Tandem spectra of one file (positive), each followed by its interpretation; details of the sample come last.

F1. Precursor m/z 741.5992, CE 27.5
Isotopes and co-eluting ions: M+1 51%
57.070 -> 54 (C4H9+)
67.055 -> 31 (C5H7+)
71.086 -> 62 (C5H11+)
81.070 -> 66 (C6H9+)
91.950 -> 53
95.086 -> 130 (C7H11+)
109.102 -> 77 (C8H13+)
123.118 -> 29 (C9H15+)
183.174 -> 107 (C12H23O+)
439.380 -> 229
461.361 -> 180
519.444 -> 303
541.426 -> 313 (C33H58NaO4+)
741.603 -> 999 (C45H82NaO6+ (precursor))
Best ion formula, uncertain: C45H82NaO6+. RT 17.9 min.

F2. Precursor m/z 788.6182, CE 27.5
67.055 -> 35
81.070 -> 54 (C6H9+)
86.097 -> 34
91.951 -> 96
95.086 -> 80 (C7H11+)
109.102 -> 30
155.144 -> 33
184.074 -> 999 (C5H15NO4P+)
185.077 -> 40
491.408 -> 105 (C31H55O4+)
Lipid PC 36:1 (C44H86NO8P, [M+H]+); chains and positions are not fixed. RT 18.2 min.

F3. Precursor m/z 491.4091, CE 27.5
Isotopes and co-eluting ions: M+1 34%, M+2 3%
57.070 -> 349 (C4H9+)
67.055 -> 519 (C5H7+)
69.070 -> 246 (C5H9+)
71.086 -> 695 (C5H11+)
81.070 -> 922 (C6H9+)
83.086 -> 147 (C6H11+)
85.102 -> 411 (C6H13+)
91.951 -> 342
93.070 -> 174 (C7H9+)
95.086 -> 999 (C7H11+)
109.102 -> 339 (C8H13+)
123.117 -> 178 (C9H15+)
155.144 -> 459 (C10H19O+)
491.411 -> 475 (C31H55O4+ (precursor))
C31H55O4+; most likely C31H56O5 as [M+H-H2O]+. No structure assigned. Class: Glycerolipids. RT 16.8 min.

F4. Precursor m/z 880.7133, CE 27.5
86.097 -> 69 (C5H12N+)
91.950 -> 175
184.074 -> 999 (C5H15NO4P+)
413.105 -> 58
Lipid PC O-44:4 (C52H98NO7P, [M+H]+); chains and positions are not fixed. RT 17.6 min.

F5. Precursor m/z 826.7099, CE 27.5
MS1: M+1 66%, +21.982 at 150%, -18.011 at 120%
91.949 -> 189
91.954 -> 147
184.074 -> 153
193.220 -> 83
207.961 -> 80
250.253 -> 104 (C17H32N+)
252.270 -> 125 (C17H34N+)
264.270 -> 999 (C18H34N+)
282.281 -> 104 (C18H36NO+)
302.051 -> 90
309.280 -> 83 (C20H37O2+)
381.975 -> 92
615.661 -> 91
754.334 -> 96
Head-group and chain ions give hexosylceramide: HexCer 18:1;O2/25:0, C49H95NO8, [M+H]+. RT 17.6 min.

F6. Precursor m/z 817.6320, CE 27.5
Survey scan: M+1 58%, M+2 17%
57.071 -> 73 (C4H9+)
71.086 -> 56 (C5H11+)
85.102 -> 57 (C6H13+)
95.086 -> 106 (C7H11+)
109.102 -> 90 (C8H13+)
183.175 -> 104 (C12H23O+)
351.232 -> 184
467.411 -> 271
489.395 -> 181
567.444 -> 111
589.425 -> 224 (C37H58NaO4+)
595.475 -> 74
617.457 -> 154 (C39H62NaO4+)
817.634 -> 999 (C51H86NaO6+ (precursor))
C51H86NaO6+; most likely C51H86O6 as [M+Na]+. No structure assigned. RT 18.2 min.

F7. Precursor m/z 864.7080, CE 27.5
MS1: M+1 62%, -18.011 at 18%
67.055 -> 523 (C5H7+)
71.086 -> 342 (C5H11+)
81.070 -> 515 (C6H9+)
93.070 -> 345 (C7H9+)
95.086 -> 999 (C7H11+)
109.102 -> 548 (C8H13+)
119.086 -> 323 (C9H11+)
131.086 -> 300 (C10H11+)
133.102 -> 346 (C10H13+)
183.175 -> 484 (C12H23O+)
203.180 -> 308 (C15H23+)
257.212 -> 643 (C15H29O3+)
519.445 -> 884 (C33H59O4+)
543.443 -> 341 (C35H59O4+)
Lipid: TG 52:8 (C55H90O6, [M+NH4]+). Only the total of carbons and double bonds is known. RT 18.4 min.

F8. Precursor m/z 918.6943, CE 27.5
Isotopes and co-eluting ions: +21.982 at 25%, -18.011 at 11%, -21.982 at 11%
86.097 -> 48 (C5H12N+)
91.951 -> 139
146.982 -> 43
184.074 -> 999 (C5H15NO4P+)
387.724 -> 40
C54H97NO8P+; most likely C54H96NO8P as [M+H]+. No structure assigned. RT 16.8 min.

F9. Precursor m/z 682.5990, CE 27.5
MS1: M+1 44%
57.070 -> 328 (C4H9+)
71.086 -> 279 (C5H11+)
81.070 -> 240 (C6H9+)
83.086 -> 385 (C6H11+)
85.102 -> 349 (C6H13+)
91.951 -> 895
95.086 -> 501 (C7H11+)
109.102 -> 323 (C8H13+)
183.175 -> 485 (C12H23O+)
437.363 -> 458 (C27H49O4+)
439.380 -> 859 (C27H51O4+)
465.393 -> 999 (C29H53O4+)
467.412 -> 611 (C29H55O4+)
664.661 -> 273
The ion is C41H80NO6+. RT 17.0 min.

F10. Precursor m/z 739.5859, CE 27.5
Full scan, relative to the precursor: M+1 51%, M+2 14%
57.071 -> 64 (C4H9+)
81.070 -> 49 (C6H9+)
83.086 -> 43 (C6H11+)
85.102 -> 47 (C6H13+)
91.954 -> 61
95.086 -> 115 (C7H11+)
109.102 -> 82 (C8H13+)
183.175 -> 152 (C12H23O+)
411.348 -> 73
439.379 -> 221
461.362 -> 131
517.427 -> 284
539.410 -> 295 (C33H56NaO4+)
739.587 -> 999 (C45H80NaO6+ (precursor))
Best ion formula, uncertain: C45H80NaO6+. RT 17.1 min.

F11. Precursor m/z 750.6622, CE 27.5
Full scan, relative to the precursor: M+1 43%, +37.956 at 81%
57.070 -> 385 (C4H9+)
67.055 -> 300 (C5H7+)
71.086 -> 403 (C5H11+)
81.070 -> 320 (C6H9+)
85.101 -> 452 (C6H13+)
91.952 -> 973
95.086 -> 745 (C7H11+)
109.102 -> 450 (C8H13+)
282.280 -> 317 (C18H36NO+)
439.379 -> 329 (C27H51O4+)
453.394 -> 735 (C28H53O4+)
505.427 -> 440 (C32H57O4+)
519.437 -> 609
533.460 -> 999 (C34H61O4+)
The ion is C46H88NO6+. RT 18.4 min.

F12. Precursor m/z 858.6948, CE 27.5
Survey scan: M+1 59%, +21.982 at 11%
91.947 -> 51
91.954 -> 101
184.074 -> 999 (C5H15NO4P+)
213.959 -> 33
221.891 -> 32
491.070 -> 32
Level 3: PC 41:1 | C49H96NO8P | [M+H]+. Sum composition; the individual chains are not resolved. RT 17.5 min.

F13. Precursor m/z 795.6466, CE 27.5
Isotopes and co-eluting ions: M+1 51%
81.071 -> 69 (C6H9+)
91.950 -> 80
95.086 -> 104 (C7H11+)
109.102 -> 77 (C8H13+)
467.411 -> 70
491.416 -> 68
493.426 -> 119
513.393 -> 107
515.411 -> 107
541.426 -> 90
545.461 -> 79 (C35H61O4+)
567.442 -> 80 (C35H60NaO4+)
595.467 -> 124 (C37H64NaO4+)
795.651 -> 999 (C49H88NaO6+ (precursor))
Best ion formula, uncertain: C49H88NaO6+. RT 19.0 min.

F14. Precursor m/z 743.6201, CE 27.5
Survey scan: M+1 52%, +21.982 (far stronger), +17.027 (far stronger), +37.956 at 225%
57.070 -> 290 (C4H9+)
71.086 -> 252 (C5H11+)
81.071 -> 248 (C6H9+)
91.950 -> 397
95.086 -> 385 (C7H11+)
109.102 -> 252 (C8H13+)
183.175 -> 452 (C12H23O+)
189.165 -> 255 (C14H21+)
203.180 -> 443 (C15H23+)
257.212 -> 602 (C15H29O3+)
259.244 -> 238 (C19H31+)
269.227 -> 759 (C20H29+)
287.237 -> 999 (C20H31O+)
439.381 -> 486 (C27H51O4+)
C47H83O6+; most likely C47H82O6 as [M+H]+. No structure assigned. RT 17.5 min.

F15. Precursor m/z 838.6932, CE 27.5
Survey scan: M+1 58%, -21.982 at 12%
67.055 -> 324 (C5H7+)
71.086 -> 375 (C5H11+)
81.070 -> 456 (C6H9+)
91.951 -> 818
93.070 -> 196 (C7H9+)
95.086 -> 657 (C7H11+)
109.102 -> 310 (C8H13+)
121.102 -> 252 (C9H13+)
135.118 -> 261 (C10H15+)
183.175 -> 206 (C12H23O+)
184.075 -> 203
226.953 -> 243
294.240 -> 229
493.429 -> 999
The ion is C53H92NO6+. RT 18.3 min.

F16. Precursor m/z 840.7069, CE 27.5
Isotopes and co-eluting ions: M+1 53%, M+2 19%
67.055 -> 385 (C5H7+)
81.070 -> 561 (C6H9+)
83.086 -> 289 (C6H11+)
85.102 -> 280 (C6H13+)
91.952 -> 867
95.086 -> 944 (C7H11+)
107.086 -> 275 (C8H11+)
109.102 -> 661 (C8H13+)
119.086 -> 334 (C9H11+)
121.102 -> 329 (C9H13+)
123.117 -> 330 (C9H15+)
203.181 -> 439 (C15H23+)
257.213 -> 523 (C15H29O3+)
519.444 -> 999 (C33H59O4+)
C53H94NO6+; most likely C53H90O6 as [M+NH4]+. No structure assigned. RT 18.8 min.

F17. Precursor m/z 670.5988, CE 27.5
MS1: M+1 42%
57.070 -> 444 (C4H9+)
71.086 -> 350 (C5H11+)
81.070 -> 210 (C6H9+)
83.086 -> 178 (C6H11+)
85.102 -> 230 (C6H13+)
95.086 -> 487 (C7H11+)
109.102 -> 305 (C8H13+)
183.175 -> 343 (C12H23O+)
411.347 -> 335 (C25H47O4+)
425.363 -> 380 (C26H49O4+)
439.380 -> 292 (C27H51O4+)
453.395 -> 999 (C28H53O4+)
467.414 -> 248 (C29H55O4+)
481.427 -> 266 (C30H57O4+)
Level 3: TG 37:0 | C40H76O6 | [M+NH4]+. Only the total of carbons and double bonds is known. RT 17.2 min.

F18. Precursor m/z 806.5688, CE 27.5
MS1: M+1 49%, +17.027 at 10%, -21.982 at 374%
75.975 -> 61
79.051 -> 54
91.950 -> 248
105.144 -> 58
107.881 -> 55
121.876 -> 58
146.982 -> 102
164.008 -> 71
184.074 -> 999 (C5H15NO4P+)
186.079 -> 100
206.825 -> 58
264.269 -> 313 (C18H34N+)
402.052 -> 65
606.595 -> 64
Lipid PC 38:6 (C46H80NO8P, [M+H]+); chains and positions are not fixed. RT 16.2 min.

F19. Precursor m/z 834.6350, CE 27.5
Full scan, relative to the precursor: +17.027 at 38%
71.086 -> 149 (C5H11+)
85.102 -> 180 (C6H13+)
91.949 -> 213
105.872 -> 87
106.901 -> 85
121.102 -> 113 (C9H13+)
184.074 -> 999 (C5H15NO4P+)
284.005 -> 96
361.275 -> 191 (C23H37O3+)
453.025 -> 98
The ion is best explained as C49H89NO7P+. RT 16.4 min.

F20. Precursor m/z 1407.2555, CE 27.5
109.102 -> 88 (C8H13+)
123.117 -> 35
183.175 -> 180 (C12H23O+)
211.206 -> 56 (C14H27O+)
239.238 -> 41 (C16H31O+)
411.347 -> 33
439.380 -> 541 (C27H51O4+)
467.411 -> 466 (C29H55O4+)
495.443 -> 999 (C31H59O4+)
523.474 -> 66
Best ion formula, uncertain: C86H168NO12+. RT 18.8 min.

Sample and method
Sample origin: Mus musculus
Acquired on: Thermo Q Exactive Orbitrap
This injection: treatment: dimethyl fumarate; medium: linoleic acid-enriched diet; material: blood plasma; sample source: Plasma
Project: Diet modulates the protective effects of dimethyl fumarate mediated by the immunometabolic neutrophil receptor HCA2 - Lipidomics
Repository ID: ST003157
